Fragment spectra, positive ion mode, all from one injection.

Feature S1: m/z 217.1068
strong (>30%): 217.1069 [C10H17O5+ (precursor)] 173.0808 155.0702 111.0443 [C6H7O2+]
medium (5-30%): 199.0965 [C10H15O4+ (H2O lost)] 174.0842 156.0736 129.0547 [C6H9O3+ (C4H8O2 lost)] 127.0755 [C7H11O2+ (C3H6O3 lost)] 101.0601 [C5H9O2+] 89.0602 [C4H9O2+] 83.0497 [C5H7O+]
weak (<5%): 112.0476
Annotation: Ion formula C10H17O5+; adduct and structure open. Retention 3 s.

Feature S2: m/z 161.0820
strong (>30%): 161.0821 [C8H9N4+ (precursor)] 120.0558 [C6H6N3+ (C2H3N lost)] 93.0452 [C5H5N2+ (C3H4N2 lost)]
medium (5-30%): 134.0712 [C7H8N3+ (HCN lost)] 121.0643 119.0605 [C7H7N2+ (CH2N2 lost)] 111.0556 108.0560 [C5H6N3+ (C3H3N lost)] 107.0607 [C6H7N2+ (C2H2N2 lost)] 96.0448 95.0608 [C5H7N2+ (C3H2N2 lost)] 92.0499 [C6H6N+ (C2H3N3 lost)] 79.0296 [C4H3N2+ (C4H6N2 lost)]
weak (<5%): 136.0505 94.0406 [C4H4N3+ (C4H5N lost)] 80.0500 [C5H6N+ (C3H3N3 lost)]
Annotation: Ion formula C8H9N4+; adduct and structure open. Retention 3 s.

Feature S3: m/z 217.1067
strong (>30%): 217.1068 [C10H17O5+ (precursor)] 173.0807 155.0701 111.0443 [C6H7O2+]
medium (5-30%): 199.0962 [C10H15O4+ (H2O lost)] 174.0840 156.0735 129.0546 [C6H9O3+ (C4H8O2 lost)] 127.0755 [C7H11O2+ (C3H6O3 lost)] 101.0600 [C5H9O2+] 89.0601 [C4H9O2+] 83.0496 [C5H7O+]
Annotation: Ion formula C10H17O5+; adduct and structure open. Retention 8 s.

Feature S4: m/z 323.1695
strong (>30%): 217.1068 [C10H17O5+] 173.0806 155.0702
medium (5-30%): 261.1373 218.1099 199.0988 129.0547 [C6H9O3+] 111.0456 [C6H7O2+]
weak (<5%): 174.0863 89.0608 [C4H9O2+]
Annotation: Ion formula C14H27O8+; adduct and structure open. Likely class: Fatty Acyls. Retention 10 s.

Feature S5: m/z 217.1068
strong (>30%): 217.1067 [C10H17O5+ (precursor)] 173.0807 155.0701 111.0443 [C6H7O2+]
medium (5-30%): 199.0963 [C10H15O4+ (H2O lost)] 194.9434 174.0841 156.0734 129.0547 [C6H9O3+ (C4H8O2 lost)] 127.0753 [C7H11O2+ (C3H6O3 lost)] 101.0600 [C5H9O2+] 89.0602 [C4H9O2+] 83.0497 [C5H7O+]
Annotation: Ion formula C10H17O5+; adduct and structure open. Retention 14 s.

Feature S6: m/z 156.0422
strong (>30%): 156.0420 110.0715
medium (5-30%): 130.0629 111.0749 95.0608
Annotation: No confident match or formula. Retention 17 s.

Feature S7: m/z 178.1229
strong (>30%): 178.1224 [C11H16NO+ (precursor)] 119.0493 [C8H7O+ (C3H9N lost)]
medium (5-30%): 91.0547 [C7H7+ (C4H9NO lost)]
weak (<5%): 172.9522 120.0539 116.1037 115.0962 114.0928 [C6H12NO+ (C5H4 lost)] 101.0805 100.0771 [C5H10NO+ (C6H6 lost)]
Annotation: Ion formula C11H16NO+; adduct and structure open. Retention 18 s.

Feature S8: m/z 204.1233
strong (>30%): 204.1228 [C9H18NO4+ (precursor)] 116.1071 [C6H14NO+ (C3H4O3 lost)] 85.0289 [C4H5O2+]
medium (5-30%): 146.9816 145.0494 [C6H9O4+ (C3H9N lost)] 130.1590 86.0322
weak (<5%): 144.1018 [C7H14NO2+ (C2H4O2 lost)]
Annotation: Ion formula C9H18NO4+; adduct and structure open. Retention 18 s.
Ranked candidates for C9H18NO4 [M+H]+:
Acetylcarnitine, CC(=O)OC(CC(=O)O)C[N+](C)(C)C 30%
not listed 70%

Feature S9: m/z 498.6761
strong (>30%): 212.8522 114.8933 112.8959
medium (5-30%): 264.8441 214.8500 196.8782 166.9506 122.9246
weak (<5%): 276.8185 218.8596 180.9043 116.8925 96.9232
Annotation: No confident match or formula. Retention 21 s.

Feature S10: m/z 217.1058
strong (>30%): 217.1052 [C10H17O5+ (precursor)] 173.0807 155.0701
medium (5-30%): 129.0547 [C6H9O3+ (C4H8O2 lost)] 114.0915 111.0443 [C6H7O2+] 101.0600 [C5H9O2+] 85.0289 [C4H5O2+] 83.0496 [C5H7O+]
weak (<5%): 199.0962 [C10H15O4+ (H2O lost)] 174.0843 172.9529 159.0650 [C7H11O4+ (C3H6O lost)] 156.8852 156.0737 127.0754 [C7H11O2+ (C3H6O3 lost)] 118.0865 116.0707 89.0602 [C4H9O2+] 87.0446 [C4H7O2+]
Annotation: Ion formula C10H17O5+; adduct and structure open. Retention 26 s.

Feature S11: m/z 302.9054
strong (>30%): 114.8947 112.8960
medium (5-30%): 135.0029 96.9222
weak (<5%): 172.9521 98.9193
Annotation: Unassigned. Retention 26 s.

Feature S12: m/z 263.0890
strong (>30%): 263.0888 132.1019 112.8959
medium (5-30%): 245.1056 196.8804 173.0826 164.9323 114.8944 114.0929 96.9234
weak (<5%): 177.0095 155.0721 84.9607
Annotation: No annotation. Retention 33 s.

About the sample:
Species: Homo sapiens
MS platform: Q Exactive
Preparation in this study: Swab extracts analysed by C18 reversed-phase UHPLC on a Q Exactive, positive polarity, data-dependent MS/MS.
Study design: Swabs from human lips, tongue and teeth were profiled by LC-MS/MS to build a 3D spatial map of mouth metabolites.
Material: mouth swab
Method: C18 RP-UHPLC, Q Exactive, positive mode
Project: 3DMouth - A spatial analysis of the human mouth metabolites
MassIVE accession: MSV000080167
